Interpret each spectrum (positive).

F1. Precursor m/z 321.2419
55.0546/10
67.0542/21 <C5H7+>
71.0855/21 <C5H11+>
79.0541/21 <C6H7+>
81.0700/14 <C6H9+>
91.0545/18 <C7H7+>
93.0700/10 <C7H9+>
95.0854/11 <C7H11+>
99.0806/11 <C6H11O+>
105.0701/19 <C8H9+>
107.0857/10 <C8H11+>
119.0857/10 <C9H11+>
131.0858/18 <C10H11+>
205.1585/100 <C14H21O+>
Interpretation: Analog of 3,7,11,15-tetramethylhexadeca-1,6,10,14-tetraene-3,5,9-triol (C=CC(C)(O)CC(O)C=C(C)CC(O)C=C(C)CCC=C(C)C); mass difference -2.0157, -H2. Ion C20H33O3+, neutral C20H32O3. The formula is firmer than the structure. Observed at 462 s.

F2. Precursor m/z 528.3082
67.0543/24 <C5H7+>
69.0699/10 <C5H9+>
79.0540/14 <C6H7+>
81.0697/20 <C6H9+>
88.0391/18 <C3H6NO2+>
91.0539/22 <C7H7+>
93.0698/16 <C7H9+>
95.0854/15 <C7H11+>
104.1069/15 <C5H14NO+>
105.0698/11 <C8H9+>
106.0497/9 <C3H8NO3+>
184.0728/13 <C5H15NO4P+>
342.3077/17
387.2885/100 <C25H39O3+>
Interpretation: The ion is C27H47NO7P+. Confidence 0.99. Observed at 441 s.

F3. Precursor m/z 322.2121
72.0807/54 <C4H10N+>
89.0383/7 <C7H5+>
112.1123/5 <C7H14N+>
117.0332/18 <C8H5O+>
145.0283/60 <C9H5O2+>
146.1646/5 <C7H20N3+>
149.0594/6 <C9H9O2+>
177.0545/100 <C10H9O3+>
234.1120/39 <C13H16NO3+>
238.2731/4
290.0345/4
305.1853/28 <C17H25N2O3+>
305.2171/4
322.2117/43 <C17H28N3O3+ precursor>
Interpretation: Likely formula C17H27N3O3 ([M+H]+, ion C17H28N3O3+). Confidence 0.97. Observed at 69 s.
Ranked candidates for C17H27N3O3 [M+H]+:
  COc1cc(C=CC(=O)NCCCNCCCCN)ccc1O (in silico): 18%
  COc1cc(C=CC(=O)NCCCCNCCCN)ccc1O: 16%
  none of these: 66%

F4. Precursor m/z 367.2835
55.0544/15 <C4H7+>
67.0544/12 <C5H7+>
69.0697/22 <C5H9+>
71.0856/12 <C5H11+>
81.0698/20 <C6H9+>
93.0699/11 <C7H9+>
95.0852/19 <C7H11+>
99.0805/15 <C6H11O+>
107.0853/12 <C8H11+>
123.0803/33 <C8H11O+>
179.1429/28 <C12H19O+>
303.2677/13 <C21H35O+>
331.2628/39 <C22H35O2+>
349.2729/100 <C22H37O3+>
Interpretation: Likely formula C22H38O4 ([M+H]+, ion C22H39O4+). Confidence 0.91. Observed at 547 s.

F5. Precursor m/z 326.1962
60.0809/11 <C3H10N+>
85.0283/100 <C4H5O2+>
105.0698/7 <C8H9+>
119.0853/21 <C9H11+>
147.0801/23 <C10H11O+>
204.8719/6
234.0516/6
276.3295/5
326.1953/60 <C17H28NO5+ precursor>
Interpretation: Fragments are those of a acylcarnitine. Mass fits CAR 10:3;O, C17H27NO5, as [M+H]+. Observed at 232 s.

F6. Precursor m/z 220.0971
72.0445/7 <C3H6NO+>
79.0541/13 <C6H7+>
90.0547/6 <C3H8NO2+>
91.0541/15 <C7H7+>
103.0543/25 <C8H7+>
105.0698/100 <C8H9+>
107.0490/20 <C7H7O+>
120.0809/11 <C8H10N+>
129.0696/14 <C10H9+>
130.0652/16 <C9H8N+>
146.0962/15 <C10H12N+>
156.0807/19 <C11H10N+>
174.0913/79 <C11H12NO+>
220.0965/70 <C12H14NO3+ precursor>
Interpretation: The ion is C12H14NO3+. Class: Carboxylic acids and derivatives. Confidence 0.99. Observed at 257 s.

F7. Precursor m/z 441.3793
51.0741/3
57.0023/3
57.0700/5 <C4H9+>
70.0652/21 <C4H8N+>
71.0603/4 <C3H7N2+>
99.0445/3 <C5H7O2+>
115.0866/7 <C5H11N2O+>
116.0707/13 <C5H10NO2+>
158.0925/6 <C6H12N3O2+>
203.1498/7 <C8H19N4O2+>
354.3011/10 <C21H40NO3+>
441.3797/100 <C24H49N4O3+ precursor>
Interpretation: Likely formula C24H48N4O3 ([M+H]+, ion C24H49N4O3+). Confidence 0.97. Observed at 418 s.
Ranked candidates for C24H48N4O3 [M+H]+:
  CCCCCCCCCCCCCCCC(=O)NC(CCCN=C(N)N(C)C)C(=O)O (in silico): 17%
  none of these: 83%

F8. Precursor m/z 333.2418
67.0543/23 <C5H7+>
71.0854/100 <C5H11+>
79.0539/22 <C6H7+>
81.0696/30 <C6H9+>
93.0696/27 <C7H9+>
99.0803/70 <C6H11O+>
105.0697/25 <C8H9+>
117.0698/35 <C9H9+>
119.0854/21 <C9H11+>
145.1010/19 <C11H13+>
151.1117/25 <C10H15O+>
161.0959/19 <C11H13O+>
169.1008/28 <C13H13+>
187.1118/24 <C13H15O+>
Interpretation: The ion is C21H33O3+. Confidence 1.00. Observed at 493 s.

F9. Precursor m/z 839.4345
70.0651/100 <C4H8N+>
84.0443/23 <C4H6NO+>
84.0805/50 <C5H10N+>
98.0599/24 <C5H8NO+>
102.0547/45 <C4H8NO2+>
116.0705/19 <C5H10NO2+>
129.1022/42 <C6H13N2O+>
146.0629/21 <C6H12NOS+>
174.0583/23 <C7H12NO2S+>
213.1232/43
303.0998/16
310.1759/56
402.1696/20
839.4247/15 <C38H63N8O11S+ precursor>
Interpretation: The ion is C38H63N8O11S+. Confidence 0.93. Observed at 239 s.

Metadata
Sample origin: Mus musculus
MS platform: Q Exactive
Study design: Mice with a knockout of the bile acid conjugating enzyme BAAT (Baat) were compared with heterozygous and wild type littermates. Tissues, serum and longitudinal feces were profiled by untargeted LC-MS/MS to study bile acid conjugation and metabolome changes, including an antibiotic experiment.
Extract: 70% methanol
Genotype: wild type
Material: duodenum
Dataset: BAAT knockout mouse metabolome
Keywords: Mouse, bile acid, BAAT
Accession: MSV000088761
